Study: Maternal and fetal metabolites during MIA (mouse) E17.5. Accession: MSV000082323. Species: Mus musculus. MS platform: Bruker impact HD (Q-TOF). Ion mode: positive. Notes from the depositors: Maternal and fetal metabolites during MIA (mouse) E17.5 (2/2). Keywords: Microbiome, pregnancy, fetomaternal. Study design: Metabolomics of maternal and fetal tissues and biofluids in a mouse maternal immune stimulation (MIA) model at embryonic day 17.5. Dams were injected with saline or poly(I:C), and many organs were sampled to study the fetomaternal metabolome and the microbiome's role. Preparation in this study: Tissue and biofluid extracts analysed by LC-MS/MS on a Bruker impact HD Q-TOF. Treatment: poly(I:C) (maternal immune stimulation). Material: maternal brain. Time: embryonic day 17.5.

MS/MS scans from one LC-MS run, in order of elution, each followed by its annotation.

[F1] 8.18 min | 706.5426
125.004 = 9, 146.114 = 4, 152.069 = 3, 177.093 = 3, 184.074 = 100 (C5H15NO4P+), 185.077 = 8, 366.231 = 4, 457.671 = 3, 480.780 = 4, 576.550 = 3, 704.583 = 4, 706.538 = 62 (precursor)
What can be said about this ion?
PC 30:0, C38H76NO8P, [M+H]+; phosphatidylcholine by its class-specific fragments. Sum composition; the individual chains are not resolved.

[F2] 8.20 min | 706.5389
80.046 = 3, 121.030 = 3, 124.999 = 9 (C2H6O4P+), 184.074 = 100 (C5H15NO4P+), 185.078 = 7, 221.168 = 4, 365.290 = 3, 598.987 = 3, 659.935 = 4, 703.490 = 3, 706.542 = 54 (precursor)
What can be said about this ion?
Fragments are those of a phosphatidylcholine. Mass fits PC 30:0, C38H76NO8P, as [M+H]+.

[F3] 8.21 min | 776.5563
173.134 = 4, 184.075 = 75 (C12H10NO+), 204.086 = 7, 294.316 = 9 (C20H40N+), 307.300 = 11 (C21H39O+), 385.275 = 86 (C25H37O3+), 386.276 = 20, 389.305 = 5 (C25H41O3+), 392.294 = 22, 393.296 = 8, 508.285 = 13 (C27H43NO6P+), 631.565 = 8 (C41H75O4+), 632.566 = 5, 635.531 = 14, 636.544 = 11, 693.986 = 7, 774.590 = 6, 776.563 = 100 (precursor)
What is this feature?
The ion is C45H79NO7P+. Confidence 1.00.

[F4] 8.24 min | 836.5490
157.977 = 9, 184.077 = 88 (C12H10NO+), 267.269 = 8 (C18H35O+), 399.278 = 8, 547.398 = 8 (C33H55O6+), 578.547 = 8, 610.260 = 8, 649.524 = 30, 651.535 = 100, 652.537 = 24, 653.503 = 10, 653.550 = 46 (C43H73O4+), 654.537 = 8, 832.488 = 10, 832.580 = 15, 833.507 = 9, 834.473 = 8, 836.545 = 29 (precursor)
What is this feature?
phosphatidylserine; PS 40:6; C46H78NO10P; [M+H]+.

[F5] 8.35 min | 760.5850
184.075 = 100 (C5H15NO4P+), 185.078 = 5, 758.567 = 4, 760.586 = 36 (precursor)
Annotation?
Fragments are those of a phosphatidylcholine. Mass fits PC 34:1, C42H82NO8P, as [M+H]+. Sum composition; the individual chains are not resolved.

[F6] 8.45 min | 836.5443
184.006 = 8, 184.075 = 74, 315.278 = 11, 341.313 = 17, 385.277 = 10, 577.510 = 9, 649.515 = 12, 650.519 = 12, 651.534 = 100, 652.536 = 36, 653.551 = 39 (C43H73O4+), 654.554 = 9, 655.565 = 20 (C43H75O4+), 776.594 = 9, 815.575 = 8, 834.539 = 9, 834.597 = 24, 836.538 = 35 (precursor)
What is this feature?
[M+H]+ of PS 40:6, C46H78NO10P (rule-based lipid annotation). Only the total of carbons and double bonds is known.

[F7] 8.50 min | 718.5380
184.077 = 8 (C12H10NO+), 239.222 = 3, 239.241 = 6, 313.277 = 3, 577.519 = 100 (C37H69O4+), 578.527 = 38 (C33H73NO4P+), 579.513 = 5 (C33H72O5P+), 716.759 = 3, 718.539 = 37 (precursor)
Annotation?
The ion is C39H77NO8P+. Likely class: Glycerophospholipids. Confidence 1.00.

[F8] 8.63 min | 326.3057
83.085 = 28 (C6H11+), 85.098 = 7, 95.087 = 14 (C7H11+), 103.077 = 17, 109.105 = 13, 117.094 = 7, 121.095 = 9, 151.154 = 8, 167.146 = 8, 187.170 = 11 (C11H23O2+), 228.893 = 8, 267.276 = 21, 268.279 = 8, 269.278 = 9, 285.279 = 100 (C18H37O2+), 286.284 = 33, 303.291 = 36, 304.910 = 8
Annotation?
The ion is C20H40NO2+. Confidence 0.97.

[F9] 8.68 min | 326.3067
83.086 = 8 (C6H11+), 85.103 = 15, 89.061 = 16, 93.069 = 9, 109.098 = 11, 113.129 = 17, 121.100 = 13, 137.128 = 12, 151.147 = 10, 234.917 = 9, 261.826 = 9, 261.902 = 8, 267.269 = 27 (C18H35O+), 268.270 = 10, 285.279 = 100 (C18H37O2+), 286.286 = 35, 303.286 = 49, 304.296 = 14
Annotation?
The ion is C20H40NO2+. Confidence 0.93.

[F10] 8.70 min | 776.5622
125.001 = 14 (C2H6O4P+), 146.982 = 12, 184.074 = 100 (C5H15NO4P+), 274.091 = 12, 294.316 = 24 (C20H40N+), 385.275 = 93 (C25H37O3+), 386.280 = 37, 389.310 = 53 (C28H39N+•), 390.278 = 23, 390.310 = 12, 392.289 = 24, 599.516 = 12, 603.543 = 11, 631.561 = 11, 637.560 = 18 (C43H73O3+), 693.989 = 15, 774.604 = 18, 776.560 = 84 (precursor)
Best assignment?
The ion is C45H79NO7P+. Likely class: Glycerophospholipids. Confidence 0.96.

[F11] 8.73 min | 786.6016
125.000 = 5 (C2H6O4P+), 184.075 = 100, 185.078 = 7, 605.553 = 4 (C39H73O4+), 782.567 = 6, 783.571 = 7, 784.580 = 5, 786.599 = 23 (precursor)
Identity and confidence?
PC 36:2, C44H84NO8P, [M+H]+; phosphatidylcholine by its class-specific fragments.

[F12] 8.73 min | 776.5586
146.981 = 10, 155.013 = 10, 184.074 = 100 (C5H15NO4P+), 361.276 = 10 (C23H37O3+), 366.143 = 10, 385.275 = 94 (C25H37O3+), 386.284 = 19, 389.306 = 46 (C25H41O3+), 390.278 = 18, 392.293 = 52 (C20H43NO4P+), 508.284 = 16 (C27H43NO6P+), 633.589 = 11 (C44H75NO+•), 635.554 = 23 (C40H76O3P+), 636.531 = 16, 693.994 = 13, 774.536 = 11, 774.611 = 17, 776.558 = 74 (precursor)
Identity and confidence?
The ion is C45H79NO7P+. Likely class: Glycerophospholipids. Confidence 0.97.

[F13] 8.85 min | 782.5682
125.000 = 5, 146.984 = 7 (C4H4O4P+), 184.074 = 100, 185.079 = 5, 389.308 = 6 (C25H41O3+), 779.572 = 4, 780.564 = 7, 782.568 = 23
Which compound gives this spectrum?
The ion is C42H82NNaO8P+. Likely class: Glycerophospholipids. Confidence 0.97.

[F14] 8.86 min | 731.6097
125.001 = 3, 184.075 = 100 (C5H15NO4P+), 728.502 = 3, 729.003 = 4, 731.608 = 14 (precursor)
What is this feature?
Level 3: SM 36:1;O2 | C41H83N2O6P | [M+H]+. Sum composition; the individual chains are not resolved.

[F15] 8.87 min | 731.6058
184.074 = 100 (C5H15NO4P+), 185.079 = 5, 728.496 = 4, 731.604 = 24 (precursor)
What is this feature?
Lipid: SM 36:1;O2 (C41H83N2O6P, [M+H]+). Sum composition; the individual chains are not resolved.

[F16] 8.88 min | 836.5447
124.999 = 7, 184.074 = 93, 207.012 = 7, 215.165 = 8 (C12H23O3+), 400.286 = 7, 649.526 = 8, 650.521 = 13, 651.481 = 10, 651.535 = 100, 652.534 = 27, 653.549 = 45 (C43H73O4+), 725.531 = 7 (C45H74O5P+), 832.585 = 16, 832.652 = 11, 833.509 = 8, 834.515 = 18, 834.607 = 29, 836.548 = 47 (precursor)
Identity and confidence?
Lipid: PS 40:6 (C46H78NO10P, [M+H]+). Sum composition; the individual chains are not resolved.

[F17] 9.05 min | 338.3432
83.085 = 3, 95.086 = 4 (C7H11+), 97.102 = 7 (C7H13+), 109.102 = 2 (C8H13+), 114.091 = 5 (C6H12NO+), 121.104 = 3, 125.098 = 2, 125.131 = 2, 128.107 = 4 (C7H14NO+), 149.130 = 5, 156.139 = 3 (C9H18NO+), 184.171 = 3 (C11H22NO+), 212.198 = 2, 254.246 = 3, 303.301 = 2, 321.315 = 14 (C22H41O+), 322.313 = 3 (C21H40NO+), 338.342 = 100 (precursor)
What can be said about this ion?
Ion C22H44NO+, likely [M+H]+ of C22H43NO; structure open. Likely class: Fatty Acyls. Confidence 0.91.

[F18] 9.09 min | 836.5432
104.110 = 4, 125.001 = 5, 184.075 = 67, 267.270 = 4, 268.274 = 4, 284.001 = 6, 285.001 = 11 (C7H10O10P+), 289.153 = 4, 341.303 = 8, 385.279 = 5, 651.537 = 100, 652.540 = 45, 653.547 = 23, 654.568 = 7, 655.569 = 7 (C43H75O4+), 834.549 = 4, 834.605 = 9, 836.545 = 20 (precursor)
Annotation?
PS 40:6, C46H78NO10P, [M+H]+; phosphatidylserine by its class-specific fragments. Sum composition; the individual chains are not resolved.

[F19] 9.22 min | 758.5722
125.000 = 4, 184.074 = 100 (C5H15NO4P+), 185.076 = 4, 758.568 = 10 (precursor)
Best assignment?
PC 34:2, C42H80NO8P, [M+H]+; phosphatidylcholine by its class-specific fragments.

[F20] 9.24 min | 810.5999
86.098 = 3, 124.999 = 4, 146.984 = 5 (C4H4O4P+), 184.075 = 100 (C5H15NO4P+), 185.078 = 8, 627.535 = 5 (C41H71O4+), 628.537 = 5, 751.531 = 6 (C43H76O8P+), 808.591 = 14, 810.596 = 17 (precursor)
Annotation?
Ion C46H85NO8P+, likely [M+H]+ of C46H84NO8P; structure open. Likely class: Glycerophospholipids. Confidence 0.93.

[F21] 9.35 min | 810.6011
125.003 = 5, 146.983 = 11 (C4H4O4P+), 184.074 = 100 (C5H15NO4P+), 185.078 = 7, 627.531 = 5, 629.543 = 4, 807.573 = 3, 808.588 = 25, 810.597 = 30 (precursor)
Which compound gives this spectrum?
Ion C46H85NO8P+, likely [M+H]+ of C46H84NO8P; structure open. Likely class: Glycerophospholipids. Confidence 0.95.

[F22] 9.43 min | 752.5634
81.070 = 6 (C6H9+), 121.102 = 7 (C9H13+), 184.074 = 57 (C5H15NO4P+), 294.317 = 5 (C20H40N+), 307.298 = 9 (C21H39O+), 361.274 = 47 (C23H37O3+), 362.280 = 14, 367.323 = 7 (C23H43O3+), 389.306 = 6 (C25H41O3+), 392.291 = 24 (C20H43NO4P+), 484.284 = 6 (C25H43NO6P+), 485.283 = 5, 570.522 = 21, 611.546 = 23, 612.552 = 9 (C37H75NO3P+), 694.514 = 22 (C40H73NO6P+), 695.519 = 8, 752.559 = 100 (precursor)
Best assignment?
The ion is C43H79NO7P+. Likely class: Glycerophospholipids. Confidence 0.98.

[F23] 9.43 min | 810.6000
86.096 = 3, 125.001 = 3, 146.983 = 10, 184.074 = 100 (C5H15NO4P+), 185.081 = 7 (C9H13O4+), 186.082 = 4, 605.549 = 6 (C39H73O4+), 627.541 = 6, 751.531 = 4, 808.585 = 21, 810.600 = 32 (precursor)
Annotation?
Ion C46H85NO8P+, likely [M+H]+ of C46H84NO8P; structure open. Confidence 0.91.

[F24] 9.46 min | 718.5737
125.002 = 6, 184.074 = 100 (C5H15NO4P+), 185.077 = 6, 186.091 = 4, 577.519 = 11 (C37H69O4+), 578.510 = 5, 718.574 = 27 (precursor)
Identity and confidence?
Lipid: PC O-32:1 (C40H80NO7P, [M+H]+). Only the total of carbons and double bonds is known.

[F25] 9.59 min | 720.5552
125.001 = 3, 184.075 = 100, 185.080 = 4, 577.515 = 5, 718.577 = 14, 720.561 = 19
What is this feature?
Lipid: PC 31:0 (C39H78NO8P, [M+H]+).

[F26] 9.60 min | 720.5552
184.074 = 100 (C5H15NO4P+), 185.078 = 6, 577.526 = 7, 718.568 = 9, 720.553 = 16 (precursor)
Which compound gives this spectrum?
Lipid: PC 31:0 (C39H78NO8P, [M+H]+).

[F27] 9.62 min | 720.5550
125.001 = 5, 184.075 = 100 (C5H15NO4P+), 185.078 = 6, 718.572 = 12, 720.555 = 14 (precursor)
Annotation?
phosphatidylcholine; PC 31:0; C39H78NO8P; [M+H]+. Only the total of carbons and double bonds is known.

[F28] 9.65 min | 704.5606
140.068 = 13, 184.073 = 44 (C5H15NO4P+), 282.280 = 11 (C18H36NO+), 294.315 = 11 (C20H40N+), 307.304 = 17, 313.272 = 100 (C19H37O3+), 314.271 = 23 (C18H36NO3+), 339.292 = 34 (C21H39O3+), 341.313 = 11, 364.262 = 16, 392.293 = 55 (C20H43NO4P+), 436.297 = 11, 563.546 = 30, 564.540 = 15, 605.556 = 13 (C39H73O4+), 702.528 = 15, 702.576 = 14, 704.559 = 67 (precursor)
What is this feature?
The ion is C39H79NO7P+. Likely class: Glycerophospholipids. Confidence 0.99.

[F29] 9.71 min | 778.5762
99.117 = 5 (C7H15+), 117.092 = 6, 146.984 = 12 (C4H4O4P+), 184.075 = 100 (C5H15NO4P+), 185.079 = 6, 204.086 = 8, 264.269 = 8 (C18H34N+), 292.105 = 5, 385.279 = 6, 389.304 = 6 (C25H41O3+), 637.556 = 17 (C43H73O3+), 638.558 = 7, 641.594 = 7, 723.504 = 7, 758.571 = 10, 775.542 = 10, 776.582 = 20, 778.578 = 33 (precursor)
What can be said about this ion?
The ion is C45H81NO7P+. Confidence 0.96.
